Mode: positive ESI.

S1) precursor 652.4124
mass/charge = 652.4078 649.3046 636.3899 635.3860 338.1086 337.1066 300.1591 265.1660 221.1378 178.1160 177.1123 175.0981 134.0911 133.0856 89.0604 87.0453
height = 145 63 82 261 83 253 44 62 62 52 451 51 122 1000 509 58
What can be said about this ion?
Tentative: HO-PEG14-OH (C28H58O15, [M+NH4]+), OCCOCCOCCOCCOCCOCCOCCOCCOCCOCCOCCOCCOCCOCCO, or a close isomer. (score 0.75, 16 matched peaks). It comes off at 3.4 min.

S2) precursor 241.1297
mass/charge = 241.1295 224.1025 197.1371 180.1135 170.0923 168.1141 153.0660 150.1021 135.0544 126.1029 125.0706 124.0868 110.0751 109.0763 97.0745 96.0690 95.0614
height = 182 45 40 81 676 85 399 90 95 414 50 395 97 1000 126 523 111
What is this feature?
C10H16N4O3, seen as [M+H]+. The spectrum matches Anserine, Cn1cncc1CC(N=C(O)CCN)C(=O)O (MSI level 2). It comes off at 0.2 min.

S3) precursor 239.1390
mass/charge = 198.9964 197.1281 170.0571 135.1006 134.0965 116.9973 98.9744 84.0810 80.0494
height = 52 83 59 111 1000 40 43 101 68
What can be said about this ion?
C12H19N2O3+; most likely C12H18N2O3 as [M+H]+. No structure assigned. It comes off at 3.4 min.
Ranked candidates for C12H18N2O3 [M+H]+: CC(=O)NC(CCCCn1cccc1)C(=O)O (in silico) 0.21; something else 0.79

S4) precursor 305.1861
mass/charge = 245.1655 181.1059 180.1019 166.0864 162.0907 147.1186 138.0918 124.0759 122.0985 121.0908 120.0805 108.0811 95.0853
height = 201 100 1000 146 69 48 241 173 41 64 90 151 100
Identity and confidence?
Composition C17H25N2O3+; not identified further. It comes off at 3.7 min.

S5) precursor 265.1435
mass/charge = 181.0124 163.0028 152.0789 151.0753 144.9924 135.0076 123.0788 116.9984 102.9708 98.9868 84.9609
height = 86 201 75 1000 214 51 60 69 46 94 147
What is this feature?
C15H21O4+; most likely C15H20O4 as [M+H]+. No structure assigned. It comes off at 3.7 min.
Ranked candidates for C15H20O4 [M+H]+: Gamma-CEHC, Cc1c(O)cc2c(c1C)OC(C)(CCC(=O)O)CC2 0.30; Cc1cc(O)c(C)c2c1OC(C)(CCC(=O)O)CC2 0.12; Cc1cc2c(c(C)c1O)CC(CC(=O)O)C(C)(C)O2 0.05; Cc1cc2c(c(C)c1O)CCC(C)(CCC(=O)O)O2 0.03; something else 0.50

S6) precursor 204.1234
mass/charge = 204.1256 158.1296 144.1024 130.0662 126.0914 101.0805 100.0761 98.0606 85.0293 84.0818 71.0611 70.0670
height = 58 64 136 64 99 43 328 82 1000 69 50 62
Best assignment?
Composition C9H18NO4+; not identified further. It comes off at 0.3 min.

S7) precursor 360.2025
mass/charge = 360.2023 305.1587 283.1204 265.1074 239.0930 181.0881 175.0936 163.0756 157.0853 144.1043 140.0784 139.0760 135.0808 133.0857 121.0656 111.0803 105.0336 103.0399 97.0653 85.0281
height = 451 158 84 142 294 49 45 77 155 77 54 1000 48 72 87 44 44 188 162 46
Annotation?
Composition C17H30NO7+; not identified further. It comes off at 2.6 min.

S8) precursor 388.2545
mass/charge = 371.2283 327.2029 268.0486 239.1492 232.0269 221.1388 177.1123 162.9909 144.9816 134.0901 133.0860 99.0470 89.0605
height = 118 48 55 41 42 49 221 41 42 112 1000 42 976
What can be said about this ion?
[M+NH4]+ of C16H34O9: Octaethylene glycol, OCCOCCOCCOCCOCCOCCOCCOCCO. It comes off at 2.8 min.
Ranked candidates for C16H34O9 [M+NH4]+: Octaethylene glycol, OCCOCCOCCOCCOCCOCCOCCOCCO 0.90; something else 0.10

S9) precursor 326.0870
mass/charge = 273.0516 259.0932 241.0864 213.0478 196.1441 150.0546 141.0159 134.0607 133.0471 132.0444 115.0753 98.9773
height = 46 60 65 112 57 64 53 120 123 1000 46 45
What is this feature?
C14H16NO8+; most likely C14H15NO8 as [M+H]+. No structure assigned. It comes off at 0.8 min.
Ranked candidates for C14H15NO8 [M+H]+: O=C1Nc2ccccc2C1OC1OC(C(=O)O)C(O)C(O)C1O (in silico) 0.14; Dihyroxy-1H-indole glucuronide I, O=C(O)C1OC(Oc2cc3[nH]ccc3cc2O)C(O)C(O)C1O 0.08; N#CC(OC(=O)C1OC(O)C(O)C(O)C1O)c1ccc(O)cc1 0.05; something else 0.73

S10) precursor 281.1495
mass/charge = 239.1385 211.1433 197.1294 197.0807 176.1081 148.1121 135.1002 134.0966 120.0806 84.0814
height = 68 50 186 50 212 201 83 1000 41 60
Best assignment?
Composition C14H21N2O4+; not identified further. It comes off at 3.6 min.
Ranked candidates for C14H20N2O4 [M+H]+: CC(=O)NC(CCCCn1c(C)ccc1C=O)C(=O)O (in silico) 0.14; CC(=O)NC1C=CC(CCC(NC(C)=O)C(=O)O)C=C1 0.09; CC(=O)NC(CCCCn1cccc1C(C)=O)C(=O)O (in silico) 0.04; something else 0.73

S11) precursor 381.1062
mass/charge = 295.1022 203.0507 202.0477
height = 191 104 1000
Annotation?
Composition C18H18N2NaO6+; not identified further. Class: Benzene and substituted derivatives. It comes off at 1.4 min.

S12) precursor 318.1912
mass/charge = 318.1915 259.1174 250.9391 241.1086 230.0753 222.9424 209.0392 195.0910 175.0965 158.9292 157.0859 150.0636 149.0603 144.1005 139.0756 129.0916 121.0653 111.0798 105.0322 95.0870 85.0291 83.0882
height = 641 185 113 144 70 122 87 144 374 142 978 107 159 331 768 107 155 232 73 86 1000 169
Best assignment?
Composition C15H28NO6+; not identified further. It comes off at 2.5 min.

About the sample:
Source: Homo sapiens
Instrument: impact
Material: Urine
Method: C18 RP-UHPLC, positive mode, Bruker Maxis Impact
Clinical group: type 1 diabetes
Data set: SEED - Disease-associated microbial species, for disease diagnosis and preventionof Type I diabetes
